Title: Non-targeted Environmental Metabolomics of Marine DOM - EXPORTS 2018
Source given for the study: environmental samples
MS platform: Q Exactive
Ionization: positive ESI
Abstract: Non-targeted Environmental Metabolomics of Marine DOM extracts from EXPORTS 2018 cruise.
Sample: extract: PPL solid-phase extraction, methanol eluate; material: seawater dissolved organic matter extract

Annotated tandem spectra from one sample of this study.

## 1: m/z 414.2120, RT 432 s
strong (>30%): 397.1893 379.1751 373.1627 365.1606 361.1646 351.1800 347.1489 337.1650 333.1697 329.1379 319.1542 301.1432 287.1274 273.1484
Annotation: Likely formula C20H28O8 ([M+NH4]+, ion C20H32NO8+).
Peaks: 273.1484: C17H21O3+ (C3H11NO5 lost) | 287.1274: C17H19O4+ (C3H13NO4 lost) | 301.1432: C18H21O4+ (C2H11NO4 lost) | 319.1542: C18H23O5+ (C2H9NO3 lost) | 329.1379: C19H21O5+ (CH11NO3 lost) | 333.1697: C19H25O5+ (CH7NO3 lost) | 337.1650: C18H25O6+ (C2H7NO2 lost) | 347.1489: C19H23O6+ (CH9NO2 lost) | 351.1800: C19H27O6+ (CH5NO2 lost) | 361.1646: C20H25O6+ (2 H2O + NH3 lost) | 365.1606: C19H25O7+ (CH7NO lost) | 379.1751: C20H27O7+ (H2O + NH3 lost)

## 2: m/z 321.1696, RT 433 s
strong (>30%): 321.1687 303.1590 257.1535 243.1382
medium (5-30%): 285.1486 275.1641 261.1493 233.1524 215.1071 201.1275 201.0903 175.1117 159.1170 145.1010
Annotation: Composition C18H25O5+; not identified further.
Peaks: 145.1010: C11H13+ (C7H12O5 lost) | 159.1170: C12H15+ (C6H10O5 lost) | 175.1117: C12H15O+ (C6H10O4 lost) | 201.0903: C13H13O2+ (C5H12O3 lost) | 201.1275: C14H17O+ (C4H8O4 lost) | 215.1071: C14H15O2+ (C4H10O3 lost) | 243.1382: C16H19O2+ (C2H6O3 lost) | 257.1535: C17H21O2+ (CH2O2 + H2O lost) | 261.1493: C16H21O3+ (C2H4O2 lost) | 275.1641: C17H23O3+ (CH2O2 lost) | 285.1486: C18H21O3+ (2 H2O lost) | 303.1590: C18H23O4+ (H2O lost) | 321.1687: C18H25O5+ (precursor)

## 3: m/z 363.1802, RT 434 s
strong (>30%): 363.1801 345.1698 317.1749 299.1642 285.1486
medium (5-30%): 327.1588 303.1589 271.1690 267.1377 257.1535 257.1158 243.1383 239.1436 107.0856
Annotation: Composition C20H27O6+; not identified further.
Peaks: 107.0856: C8H11+ | 239.1436: C17H19O+ (C3H8O5 lost) | 243.1383: C16H19O2+ (C4H8O4 lost) | 257.1535: C17H21O2+ (C3H6O4 lost) | 267.1377: C18H19O2+ (C2H8O4 lost) | 271.1690: C18H23O2+ (C2H4O4 lost) | 285.1486: C18H21O3+ (C2H6O3 lost) | 299.1642: C19H23O3+ (CH2O2 + H2O lost) | 303.1589: C18H23O4+ (C2H4O2 lost) | 317.1749: C19H25O4+ (CH2O2 lost) | 327.1588: C20H23O4+ (2 H2O lost) | 345.1698: C20H25O5+ (H2O lost) | 363.1801: C20H27O6+ (precursor)

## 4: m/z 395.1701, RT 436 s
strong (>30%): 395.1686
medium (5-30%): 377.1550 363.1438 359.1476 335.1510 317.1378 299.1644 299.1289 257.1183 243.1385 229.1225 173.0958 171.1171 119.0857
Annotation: Likely formula C20H26O8 ([M+H]+, ion C20H27O8+).
Peaks: 119.0857: C9H11+ | 171.1171: C13H15+ | 173.0958: C12H13O+ | 229.1225: C15H17O2+ (C5H10O6 lost) | 243.1385: C16H19O2+ (C4H8O6 lost) | 257.1183: C16H17O3+ (C4H10O5 lost) | 299.1289: C18H19O4+ (C2H8O4 lost) | 299.1644: C19H23O3+ (CH4O5 lost) | 317.1378: C18H21O5+ (C2H6O3 lost) | 363.1438: C19H23O7+ (CH4O lost) | 395.1686: C20H27O8+ (precursor)

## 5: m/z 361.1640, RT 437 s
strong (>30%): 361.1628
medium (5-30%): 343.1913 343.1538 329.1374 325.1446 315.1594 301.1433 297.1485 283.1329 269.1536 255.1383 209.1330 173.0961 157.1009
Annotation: Composition C20H25O6+; not identified further.
Peaks: 157.1009: C12H13+ | 173.0961: C12H13O+ (C8H12O5 lost) | 209.1330: C16H17+ (C4H8O6 lost) | 255.1383: C17H19O2+ (C3H6O4 lost) | 269.1536: C18H21O2+ (C2H4O4 lost) | 283.1329: C18H19O3+ (C2H6O3 lost) | 297.1485: C19H21O3+ (CH2O2 + H2O lost) | 301.1433: C18H21O4+ (C2H4O2 lost) | 315.1594: C19H23O4+ (CH2O2 lost) | 325.1446: C20H21O4+ (2 H2O lost) | 343.1538: C20H23O5+ (H2O lost) | 361.1628: C20H25O6+ (precursor)

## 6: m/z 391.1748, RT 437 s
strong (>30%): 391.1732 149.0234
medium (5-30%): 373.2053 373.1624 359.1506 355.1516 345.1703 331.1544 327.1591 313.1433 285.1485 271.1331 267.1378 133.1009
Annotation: Composition C21H27O7+; not identified further.
Peaks: 133.1009: C10H13+ | 149.0234: C8H5O3+ | 267.1378: C18H19O2+ (C3H8O5 lost) | 271.1331: C17H19O3+ (C4H8O4 lost) | 285.1485: C18H21O3+ (C3H6O4 lost) | 313.1433: C19H21O4+ (C2H6O3 lost) | 327.1591: C20H23O4+ (CH2O2 + H2O lost) | 331.1544: C19H23O5+ (C2H4O2 lost) | 345.1703: C20H25O5+ (CH2O2 lost) | 391.1732: C21H27O7+ (precursor)

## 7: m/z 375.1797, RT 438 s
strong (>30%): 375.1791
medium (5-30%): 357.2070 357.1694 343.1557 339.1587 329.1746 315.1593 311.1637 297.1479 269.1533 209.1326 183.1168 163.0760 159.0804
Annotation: Tentative composition C21H27O6+.
Peaks: 159.0804: C11H11O+ | 163.0760: C10H11O2+ | 183.1168: C14H15+ (C7H12O6 lost) | 209.1326: C16H17+ (C5H10O6 lost) | 269.1533: C18H21O2+ (C3H6O4 lost) | 297.1479: C19H21O3+ (C2H6O3 lost) | 311.1637: C20H23O3+ (CH2O2 + H2O lost) | 315.1593: C19H23O4+ (C2H4O2 lost) | 329.1746: C20H25O4+ (CH2O2 lost) | 339.1587: C21H23O4+ (2 H2O lost) | 357.1694: C21H25O5+ (H2O lost) | 375.1791: C21H27O6+ (precursor)

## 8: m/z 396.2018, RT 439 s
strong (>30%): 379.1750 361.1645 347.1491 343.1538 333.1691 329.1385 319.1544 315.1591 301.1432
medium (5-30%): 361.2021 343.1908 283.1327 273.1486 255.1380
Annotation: Likely formula C20H26O7 ([M+NH4]+, ion C20H30NO7+).
Peaks: 255.1380: C17H19O2+ (C3H11NO5 lost) | 273.1486: C17H21O3+ (C3H9NO4 lost) | 283.1327: C18H19O3+ (C2H11NO4 lost) | 301.1432: C18H21O4+ (C2H9NO3 lost) | 315.1591: C19H23O4+ (CH7NO3 lost) | 319.1544: C18H23O5+ (C2H7NO2 lost) | 329.1385: C19H21O5+ (CH9NO2 lost) | 333.1691: C19H25O5+ (CH5NO2 lost) | 343.1538: C20H23O5+ (2 H2O + NH3 lost) | 347.1491: C19H23O6+ (CH7NO lost) | 361.1645: C20H25O6+ (H2O + NH3 lost) | 379.1750: C20H27O7+ (NH3 lost)

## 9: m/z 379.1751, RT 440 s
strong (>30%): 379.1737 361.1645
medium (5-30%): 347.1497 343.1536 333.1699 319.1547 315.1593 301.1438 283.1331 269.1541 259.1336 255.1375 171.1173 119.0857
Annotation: Composition C20H27O7+; not identified further.
Peaks: 119.0857: C9H11+ | 171.1173: C13H15+ | 255.1375: C17H19O2+ (C3H8O5 lost) | 259.1336: C16H19O3+ (C4H8O4 lost) | 269.1541: C18H21O2+ (C2H6O5 lost) | 283.1331: C18H19O3+ (C2H8O4 lost) | 301.1438: C18H21O4+ (C2H6O3 lost) | 315.1593: C19H23O4+ (CH2O2 + H2O lost) | 319.1547: C18H23O5+ (C2H4O2 lost) | 333.1699: C19H25O5+ (CH2O2 lost) | 343.1536: C20H23O5+ (2 H2O lost) | 347.1497: C19H23O6+ (CH4O lost) | 361.1645: C20H25O6+ (H2O lost) | 379.1737: C20H27O7+ (precursor)

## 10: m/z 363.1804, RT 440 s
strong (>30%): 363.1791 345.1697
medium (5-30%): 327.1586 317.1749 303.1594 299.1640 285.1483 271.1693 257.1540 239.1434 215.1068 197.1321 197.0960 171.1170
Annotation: Composition C20H27O6+; not identified further.
Peaks: 171.1170: C13H15+ (C7H12O6 lost) | 197.0960: C14H13O+ (C6H14O5 lost) | 197.1321: C15H17+ (C5H10O6 lost) | 215.1068: C14H15O2+ (C6H12O4 lost) | 239.1434: C17H19O+ (C3H8O5 lost) | 257.1540: C17H21O2+ (C3H6O4 lost) | 271.1693: C18H23O2+ (C2H4O4 lost) | 285.1483: C18H21O3+ (C2H6O3 lost) | 299.1640: C19H23O3+ (CH2O2 + H2O lost) | 303.1594: C18H23O4+ (C2H4O2 lost) | 317.1749: C19H25O4+ (CH2O2 lost) | 327.1586: C20H23O4+ (2 H2O lost) | 345.1697: C20H25O5+ (H2O lost) | 363.1791: C20H27O6+ (precursor)

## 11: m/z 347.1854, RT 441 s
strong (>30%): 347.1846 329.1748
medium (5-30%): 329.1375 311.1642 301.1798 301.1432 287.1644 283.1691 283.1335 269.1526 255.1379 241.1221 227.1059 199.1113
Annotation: Composition C20H27O5+; not identified further.
Peaks: 199.1113: C14H15O+ (C6H12O4 lost) | 227.1059: C15H15O2+ (C5H12O3 lost) | 241.1221: C16H17O2+ (C4H10O3 lost) | 255.1379: C17H19O2+ (C3H8O3 lost) | 283.1335: C18H19O3+ (C2H8O2 lost) | 283.1691: C19H23O2+ (CH2O2 + H2O lost) | 287.1644: C18H23O3+ (C2H4O2 lost) | 301.1432: C18H21O4+ (C2H6O lost) | 301.1798: C19H25O3+ (CH2O2 lost) | 311.1642: C20H23O3+ (2 H2O lost) | 329.1748: C20H25O4+ (H2O lost) | 347.1846: C20H27O5+ (precursor)

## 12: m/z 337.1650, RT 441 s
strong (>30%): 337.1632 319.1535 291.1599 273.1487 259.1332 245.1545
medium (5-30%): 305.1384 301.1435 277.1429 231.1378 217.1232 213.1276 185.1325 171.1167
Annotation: Composition C18H25O6+; not identified further.
Peaks: 171.1167: C13H15+ (C5H10O6 lost) | 185.1325: C14H17+ (C4H8O6 lost) | 213.1276: C15H17O+ (C3H8O5 lost) | 217.1232: C14H17O2+ (C4H8O4 lost) | 231.1378: C15H19O2+ (C3H6O4 lost) | 245.1545: C16H21O2+ (C2H4O4 lost) | 259.1332: C16H19O3+ (C2H6O3 lost) | 273.1487: C17H21O3+ (CH2O2 + H2O lost) | 277.1429: C16H21O4+ (C2H4O2 lost) | 291.1599: C17H23O4+ (CH2O2 lost) | 301.1435: C18H21O4+ (2 H2O lost) | 305.1384: C17H21O5+ (CH4O lost) | 319.1535: C18H23O5+ (H2O lost) | 337.1632: C18H25O6+ (precursor)

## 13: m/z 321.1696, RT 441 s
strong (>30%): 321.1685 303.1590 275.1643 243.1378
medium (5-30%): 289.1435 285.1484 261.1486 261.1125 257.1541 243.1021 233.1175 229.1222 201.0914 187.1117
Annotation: Composition C18H25O5+; not identified further.
Peaks: 187.1117: C13H15O+ (C5H10O4 lost) | 201.0914: C13H13O2+ (C5H12O3 lost) | 229.1222: C15H17O2+ (C3H8O3 lost) | 233.1175: C14H17O3+ (C4H8O2 lost) | 243.1021: C15H15O3+ (C3H10O2 lost) | 243.1378: C16H19O2+ (C2H6O3 lost) | 257.1541: C17H21O2+ (CH2O2 + H2O lost) | 261.1125: C15H17O4+ (C3H8O lost) | 261.1486: C16H21O3+ (C2H4O2 lost) | 275.1643: C17H23O3+ (CH2O2 lost) | 285.1484: C18H21O3+ (2 H2O lost) | 289.1435: C17H21O4+ (CH4O lost) | 303.1590: C18H23O4+ (H2O lost) | 321.1685: C18H25O5+ (precursor)

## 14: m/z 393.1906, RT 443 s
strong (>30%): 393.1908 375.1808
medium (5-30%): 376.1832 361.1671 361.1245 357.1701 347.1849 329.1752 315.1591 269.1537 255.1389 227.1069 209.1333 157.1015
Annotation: Likely formula C21H28O7 ([M+H]+, ion C21H29O7+).
Peaks: 157.1015: C12H13+ | 209.1333: C16H17+ (C5H12O7 lost) | 227.1069: C15H15O2+ (C6H14O5 lost) | 255.1389: C17H19O2+ (C4H10O5 lost) | 269.1537: C18H21O2+ (C3H8O5 lost) | 315.1591: C19H23O4+ (C2H6O3 lost) | 329.1752: C20H25O4+ (CH2O2 + H2O lost) | 347.1849: C20H27O5+ (CH2O2 lost) | 357.1701: C21H25O5+ (2 H2O lost) | 375.1808: C21H27O6+ (H2O lost) | 393.1908: C21H29O7+ (precursor)

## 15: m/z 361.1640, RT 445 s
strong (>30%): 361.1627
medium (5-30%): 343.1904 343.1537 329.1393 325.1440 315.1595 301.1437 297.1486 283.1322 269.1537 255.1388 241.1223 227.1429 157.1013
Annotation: Composition C20H25O6+; not identified further.
Peaks: 157.1013: C12H13+ | 227.1429: C16H19O+ (C4H6O5 lost) | 241.1223: C16H17O2+ (C4H8O4 lost) | 255.1388: C17H19O2+ (C3H6O4 lost) | 269.1537: C18H21O2+ (C2H4O4 lost) | 283.1322: C18H19O3+ (C2H6O3 lost) | 297.1486: C19H21O3+ (CH2O2 + H2O lost) | 301.1437: C18H21O4+ (C2H4O2 lost) | 315.1595: C19H23O4+ (CH2O2 lost) | 325.1440: C20H21O4+ (2 H2O lost) | 329.1393: C19H21O5+ (CH4O lost) | 343.1537: C20H23O5+ (H2O lost) | 361.1627: C20H25O6+ (precursor)

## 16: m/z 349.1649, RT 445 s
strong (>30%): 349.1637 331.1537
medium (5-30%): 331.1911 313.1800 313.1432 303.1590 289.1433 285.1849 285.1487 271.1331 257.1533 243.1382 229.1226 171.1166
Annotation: Composition C19H25O6+; not identified further.
Peaks: 171.1166: C13H15+ (C6H10O6 lost) | 229.1226: C15H17O2+ (C4H8O4 lost) | 243.1382: C16H19O2+ (C3H6O4 lost) | 257.1533: C17H21O2+ (C2H4O4 lost) | 271.1331: C17H19O3+ (C2H6O3 lost) | 285.1487: C18H21O3+ (CH2O2 + H2O lost) | 289.1433: C17H21O4+ (C2H4O2 lost) | 303.1590: C18H23O4+ (CH2O2 lost) | 313.1432: C19H21O4+ (2 H2O lost) | 331.1537: C19H23O5+ (H2O lost) | 349.1637: C19H25O6+ (precursor)

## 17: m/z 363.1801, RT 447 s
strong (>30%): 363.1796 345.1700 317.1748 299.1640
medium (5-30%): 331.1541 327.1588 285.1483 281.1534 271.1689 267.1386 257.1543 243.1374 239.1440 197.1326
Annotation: Composition C20H27O6+; not identified further.
Peaks: 197.1326: C15H17+ (C5H10O6 lost) | 239.1440: C17H19O+ (C3H8O5 lost) | 243.1374: C16H19O2+ (C4H8O4 lost) | 257.1543: C17H21O2+ (C3H6O4 lost) | 267.1386: C18H19O2+ (C2H8O4 lost) | 271.1689: C18H23O2+ (C2H4O4 lost) | 281.1534: C19H21O2+ (CH6O4 lost) | 285.1483: C18H21O3+ (C2H6O3 lost) | 299.1640: C19H23O3+ (CH2O2 + H2O lost) | 317.1748: C19H25O4+ (CH2O2 lost) | 327.1588: C20H23O4+ (2 H2O lost) | 331.1541: C19H23O5+ (CH4O lost) | 345.1700: C20H25O5+ (H2O lost) | 363.1796: C20H27O6+ (precursor)

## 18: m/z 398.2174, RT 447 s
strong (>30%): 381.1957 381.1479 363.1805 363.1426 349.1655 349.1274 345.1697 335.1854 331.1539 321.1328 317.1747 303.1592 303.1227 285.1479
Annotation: Likely formula C20H28O7 ([M+NH4]+, ion C20H32NO7+).
Peaks: 285.1479: C18H21O3+ (C2H11NO4 lost) | 303.1227: C17H19O5+ (C3H13NO2 lost) | 303.1592: C18H23O4+ (C2H9NO3 lost) | 317.1747: C19H25O4+ (CH7NO3 lost) | 321.1328: C17H21O6+ (C3H11NO lost) | 331.1539: C19H23O5+ (CH9NO2 lost) | 335.1854: C19H27O5+ (CH5NO2 lost) | 345.1697: C20H25O5+ (2 H2O + NH3 lost) | 349.1655: C19H25O6+ (CH7NO lost) | 363.1805: C20H27O6+ (H2O + NH3 lost)

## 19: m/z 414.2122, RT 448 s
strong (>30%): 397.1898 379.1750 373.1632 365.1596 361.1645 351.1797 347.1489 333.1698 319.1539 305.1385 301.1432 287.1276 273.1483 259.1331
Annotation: Likely formula C20H28O8 ([M+NH4]+, ion C20H32NO8+).
Peaks: 273.1483: C17H21O3+ (C3H11NO5 lost) | 287.1276: C17H19O4+ (C3H13NO4 lost) | 301.1432: C18H21O4+ (C2H11NO4 lost) | 305.1385: C17H21O5+ (C3H11NO3 lost) | 319.1539: C18H23O5+ (C2H9NO3 lost) | 333.1698: C19H25O5+ (CH7NO3 lost) | 347.1489: C19H23O6+ (CH9NO2 lost) | 351.1797: C19H27O6+ (CH5NO2 lost) | 361.1645: C20H25O6+ (2 H2O + NH3 lost) | 365.1596: C19H25O7+ (CH7NO lost) | 379.1750: C20H27O7+ (H2O + NH3 lost)

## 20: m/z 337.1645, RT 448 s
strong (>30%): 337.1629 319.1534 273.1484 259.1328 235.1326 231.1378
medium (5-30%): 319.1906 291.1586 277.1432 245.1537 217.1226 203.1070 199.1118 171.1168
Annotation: Composition C18H25O6+; not identified further.
Peaks: 171.1168: C13H15+ (C5H10O6 lost) | 199.1118: C14H15O+ (C4H10O5 lost) | 203.1070: C13H15O2+ (C5H10O4 lost) | 217.1226: C14H17O2+ (C4H8O4 lost) | 231.1378: C15H19O2+ (C3H6O4 lost) | 235.1326: C14H19O3+ (C4H6O3 lost) | 245.1537: C16H21O2+ (C2H4O4 lost) | 259.1328: C16H19O3+ (C2H6O3 lost) | 273.1484: C17H21O3+ (CH2O2 + H2O lost) | 277.1432: C16H21O4+ (C2H4O2 lost) | 291.1586: C17H23O4+ (CH2O2 lost) | 319.1534: C18H23O5+ (H2O lost) | 337.1629: C18H25O6+ (precursor)

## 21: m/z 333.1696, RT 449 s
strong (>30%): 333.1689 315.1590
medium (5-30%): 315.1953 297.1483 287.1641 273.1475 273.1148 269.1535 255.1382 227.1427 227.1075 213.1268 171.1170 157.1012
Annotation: Composition C19H25O5+; not identified further.
Peaks: 157.1012: C12H13+ (C7H12O5 lost) | 171.1170: C13H15+ (C6H10O5 lost) | 213.1268: C15H17O+ (C4H8O4 lost) | 227.1075: C15H15O2+ (C4H10O3 lost) | 227.1427: C16H19O+ (C3H6O4 lost) | 255.1382: C17H19O2+ (C2H6O3 lost) | 269.1535: C18H21O2+ (CH2O2 + H2O lost) | 287.1641: C18H23O3+ (CH2O2 lost) | 297.1483: C19H21O3+ (2 H2O lost) | 315.1590: C19H23O4+ (H2O lost) | 333.1689: C19H25O5+ (precursor)

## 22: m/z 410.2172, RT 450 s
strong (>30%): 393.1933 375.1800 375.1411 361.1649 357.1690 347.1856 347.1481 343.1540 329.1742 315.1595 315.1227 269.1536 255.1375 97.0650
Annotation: Likely formula C21H28O7 ([M+NH4]+, ion C21H32NO7+).
Peaks: 97.0650: C6H9O+ | 269.1536: C18H21O2+ (C3H11NO5 lost) | 315.1227: C18H19O5+ (C3H13NO2 lost) | 315.1595: C19H23O4+ (C2H9NO3 lost) | 329.1742: C20H25O4+ (CH7NO3 lost) | 343.1540: C20H23O5+ (CH9NO2 lost) | 347.1481: C19H23O6+ (C2H9NO lost) | 347.1856: C20H27O5+ (CH5NO2 lost) | 357.1690: C21H25O5+ (2 H2O + NH3 lost) | 361.1649: C20H25O6+ (CH7NO lost) | 375.1800: C21H27O6+ (H2O + NH3 lost)

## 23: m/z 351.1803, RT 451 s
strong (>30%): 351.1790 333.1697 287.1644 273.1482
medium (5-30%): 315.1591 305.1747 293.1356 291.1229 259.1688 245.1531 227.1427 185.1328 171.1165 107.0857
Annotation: Composition C19H27O6+; not identified further.
Peaks: 107.0857: C8H11+ | 171.1165: C13H15+ (C6H12O6 lost) | 185.1328: C14H17+ (C5H10O6 lost) | 227.1427: C16H19O+ (C3H8O5 lost) | 245.1531: C16H21O2+ (C3H6O4 lost) | 259.1688: C17H23O2+ (C2H4O4 lost) | 273.1482: C17H21O3+ (C2H6O3 lost) | 287.1644: C18H23O3+ (CH2O2 + H2O lost) | 291.1229: C16H19O5+ (C3H8O lost) | 305.1747: C18H25O4+ (CH2O2 lost) | 315.1591: C19H23O4+ (2 H2O lost) | 333.1697: C19H25O5+ (H2O lost) | 351.1790: C19H27O6+ (precursor)

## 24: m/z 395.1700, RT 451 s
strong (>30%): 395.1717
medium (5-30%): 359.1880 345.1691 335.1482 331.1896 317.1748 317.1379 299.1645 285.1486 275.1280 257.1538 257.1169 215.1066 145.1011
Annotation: Likely formula C20H26O8 ([M+H]+, ion C20H27O8+).
Structure candidates for C20H26O8 [M+H]+, most likely first: 8% C=C1CC2OC(=O)C(C)C2C(CC(=O)O)(C(=O)OC)C1CCC(C)=CC(=O)O | 4% COC(=O)C(C)C1OC(=O)C=C2C1C(O)C1OC(=O)C3(C)CCC(O)C2(C)C13 | 88% something else
Peaks: 145.1011: C11H13+ | 215.1066: C14H15O2+ (C6H12O6 lost) | 257.1169: C16H17O3+ (C4H10O5 lost) | 257.1538: C17H21O2+ (C3H6O6 lost) | 275.1280: C16H19O4+ (C4H8O4 lost) | 285.1486: C18H21O3+ (C2H6O5 lost) | 299.1645: C19H23O3+ (CH4O5 lost) | 317.1379: C18H21O5+ (C2H6O3 lost) | 317.1748: C19H25O4+ (CH2O4 lost) | 335.1482: C18H23O6+ (C2H4O2 lost) | 395.1717: C20H27O8+ (precursor)

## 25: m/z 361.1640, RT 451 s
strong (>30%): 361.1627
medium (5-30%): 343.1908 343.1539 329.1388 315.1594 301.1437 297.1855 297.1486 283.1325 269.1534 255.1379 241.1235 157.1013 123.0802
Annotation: Composition C20H25O6+; not identified further.
Peaks: 157.1013: C12H13+ | 255.1379: C17H19O2+ (C3H6O4 lost) | 269.1534: C18H21O2+ (C2H4O4 lost) | 283.1325: C18H19O3+ (C2H6O3 lost) | 297.1486: C19H21O3+ (CH2O2 + H2O lost) | 301.1437: C18H21O4+ (C2H4O2 lost) | 315.1594: C19H23O4+ (CH2O2 lost) | 329.1388: C19H21O5+ (CH4O lost) | 343.1539: C20H23O5+ (H2O lost) | 361.1627: C20H25O6+ (precursor)

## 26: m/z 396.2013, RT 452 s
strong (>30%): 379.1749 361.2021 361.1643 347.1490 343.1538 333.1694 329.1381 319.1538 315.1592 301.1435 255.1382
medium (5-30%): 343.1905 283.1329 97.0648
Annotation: Likely formula C20H26O7 ([M+NH4]+, ion C20H30NO7+).
Peaks: 97.0648: C6H9O+ | 255.1382: C17H19O2+ (C3H11NO5 lost) | 283.1329: C18H19O3+ (C2H11NO4 lost) | 301.1435: C18H21O4+ (C2H9NO3 lost) | 315.1592: C19H23O4+ (CH7NO3 lost) | 319.1538: C18H23O5+ (C2H7NO2 lost) | 329.1381: C19H21O5+ (CH9NO2 lost) | 333.1694: C19H25O5+ (CH5NO2 lost) | 343.1538: C20H23O5+ (2 H2O + NH3 lost) | 347.1490: C19H23O6+ (CH7NO lost) | 361.1643: C20H25O6+ (H2O + NH3 lost) | 379.1749: C20H27O7+ (NH3 lost)

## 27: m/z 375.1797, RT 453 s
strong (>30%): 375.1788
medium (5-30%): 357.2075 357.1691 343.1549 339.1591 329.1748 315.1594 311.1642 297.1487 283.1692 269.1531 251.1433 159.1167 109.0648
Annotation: Composition C21H27O6+; not identified further.
Peaks: 109.0648: C7H9O+ | 159.1167: C12H15+ | 251.1433: C18H19O+ (C3H8O5 lost) | 269.1531: C18H21O2+ (C3H6O4 lost) | 283.1692: C19H23O2+ (C2H4O4 lost) | 297.1487: C19H21O3+ (C2H6O3 lost) | 311.1642: C20H23O3+ (CH2O2 + H2O lost) | 315.1594: C19H23O4+ (C2H4O2 lost) | 329.1748: C20H25O4+ (CH2O2 lost) | 339.1591: C21H23O4+ (2 H2O lost) | 343.1549: C20H23O5+ (CH4O lost) | 357.1691: C21H25O5+ (H2O lost) | 375.1788: C21H27O6+ (precursor)

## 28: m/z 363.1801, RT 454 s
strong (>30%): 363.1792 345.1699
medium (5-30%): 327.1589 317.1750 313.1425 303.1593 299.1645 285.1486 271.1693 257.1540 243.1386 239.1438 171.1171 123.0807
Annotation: Likely formula C20H26O6 ([M+H]+, ion C20H27O6+).
Peaks: 171.1171: C13H15+ (C7H12O6 lost) | 239.1438: C17H19O+ (C3H8O5 lost) | 243.1386: C16H19O2+ (C4H8O4 lost) | 257.1540: C17H21O2+ (C3H6O4 lost) | 271.1693: C18H23O2+ (C2H4O4 lost) | 285.1486: C18H21O3+ (C2H6O3 lost) | 299.1645: C19H23O3+ (CH2O2 + H2O lost) | 303.1593: C18H23O4+ (C2H4O2 lost) | 313.1425: C19H21O4+ (CH6O2 lost) | 317.1750: C19H25O4+ (CH2O2 lost) | 327.1589: C20H23O4+ (2 H2O lost) | 345.1699: C20H25O5+ (H2O lost) | 363.1792: C20H27O6+ (precursor)

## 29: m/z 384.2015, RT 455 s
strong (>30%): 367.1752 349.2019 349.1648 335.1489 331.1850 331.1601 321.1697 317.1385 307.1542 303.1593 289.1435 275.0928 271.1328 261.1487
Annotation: Likely formula C19H26O7 ([M+NH4]+, ion C19H30NO7+).
Peaks: 261.1487: C16H21O3+ (C3H9NO4 lost) | 271.1328: C17H19O3+ (C2H11NO4 lost) | 289.1435: C17H21O4+ (C2H9NO3 lost) | 303.1593: C18H23O4+ (CH7NO3 lost) | 307.1542: C17H23O5+ (C2H7NO2 lost) | 317.1385: C18H21O5+ (CH9NO2 lost) | 321.1697: C18H25O5+ (CH5NO2 lost) | 335.1489: C18H23O6+ (CH7NO lost) | 349.1648: C19H25O6+ (H2O + NH3 lost) | 367.1752: C19H27O7+ (NH3 lost)

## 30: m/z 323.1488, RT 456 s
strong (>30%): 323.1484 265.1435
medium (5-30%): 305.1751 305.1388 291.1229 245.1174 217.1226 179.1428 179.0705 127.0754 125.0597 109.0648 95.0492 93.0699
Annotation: Likely formula C17H22O6 ([M+H]+, ion C17H23O6+).
Peaks: 93.0699: C7H9+ | 95.0492: C6H7O+ | 109.0648: C7H9O+ | 125.0597: C7H9O2+ (C10H14O4 lost) | 127.0754: C7H11O2+ (C10H12O4 lost) | 179.0705: C10H11O3+ (C7H12O3 lost) | 179.1428: C12H19O+ (C5H4O5 lost) | 217.1226: C14H17O2+ (C3H6O4 lost) | 245.1174: C15H17O3+ (C2H6O3 lost) | 265.1435: C15H21O4+ (C2H2O2 lost) | 291.1229: C16H19O5+ (CH4O lost) | 305.1388: C17H21O5+ (H2O lost) | 323.1484: C17H23O6+ (precursor)

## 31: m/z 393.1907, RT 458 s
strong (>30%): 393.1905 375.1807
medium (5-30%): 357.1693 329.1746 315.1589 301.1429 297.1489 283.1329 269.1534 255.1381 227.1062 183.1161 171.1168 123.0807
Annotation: Likely formula C21H28O7 ([M+H]+, ion C21H29O7+).
Peaks: 171.1168: C13H15+ | 183.1161: C14H15+ | 227.1062: C15H15O2+ (C6H14O5 lost) | 255.1381: C17H19O2+ (C4H10O5 lost) | 269.1534: C18H21O2+ (C3H8O5 lost) | 283.1329: C18H19O3+ (C3H10O4 lost) | 297.1489: C19H21O3+ (C2H8O4 lost) | 301.1429: C18H21O4+ (C3H8O3 lost) | 315.1589: C19H23O4+ (C2H6O3 lost) | 329.1746: C20H25O4+ (CH2O2 + H2O lost) | 357.1693: C21H25O5+ (2 H2O lost) | 375.1807: C21H27O6+ (H2O lost) | 393.1905: C21H29O7+ (precursor)

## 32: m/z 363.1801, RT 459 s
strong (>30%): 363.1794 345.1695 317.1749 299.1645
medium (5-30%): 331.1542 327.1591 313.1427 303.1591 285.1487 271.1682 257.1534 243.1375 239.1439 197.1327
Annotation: Composition C20H27O6+; not identified further.
Peaks: 197.1327: C15H17+ (C5H10O6 lost) | 239.1439: C17H19O+ (C3H8O5 lost) | 243.1375: C16H19O2+ (C4H8O4 lost) | 257.1534: C17H21O2+ (C3H6O4 lost) | 285.1487: C18H21O3+ (C2H6O3 lost) | 299.1645: C19H23O3+ (CH2O2 + H2O lost) | 303.1591: C18H23O4+ (C2H4O2 lost) | 313.1427: C19H21O4+ (CH6O2 lost) | 317.1749: C19H25O4+ (CH2O2 lost) | 327.1591: C20H23O4+ (2 H2O lost) | 331.1542: C19H23O5+ (CH4O lost) | 345.1695: C20H25O5+ (H2O lost) | 363.1794: C20H27O6+ (precursor)

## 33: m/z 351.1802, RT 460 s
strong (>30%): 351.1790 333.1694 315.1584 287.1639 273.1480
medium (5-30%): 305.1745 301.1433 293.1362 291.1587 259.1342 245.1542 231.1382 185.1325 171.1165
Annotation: Likely formula C19H26O6 ([M+H]+, ion C19H27O6+).
Peaks: 171.1165: C13H15+ (C6H12O6 lost) | 185.1325: C14H17+ (C5H10O6 lost) | 231.1382: C15H19O2+ (C4H8O4 lost) | 245.1542: C16H21O2+ (C3H6O4 lost) | 273.1480: C17H21O3+ (C2H6O3 lost) | 287.1639: C18H23O3+ (CH2O2 + H2O lost) | 291.1587: C17H23O4+ (C2H4O2 lost) | 301.1433: C18H21O4+ (CH6O2 lost) | 305.1745: C18H25O4+ (CH2O2 lost) | 315.1584: C19H23O4+ (2 H2O lost) | 333.1694: C19H25O5+ (H2O lost) | 351.1790: C19H27O6+ (precursor)
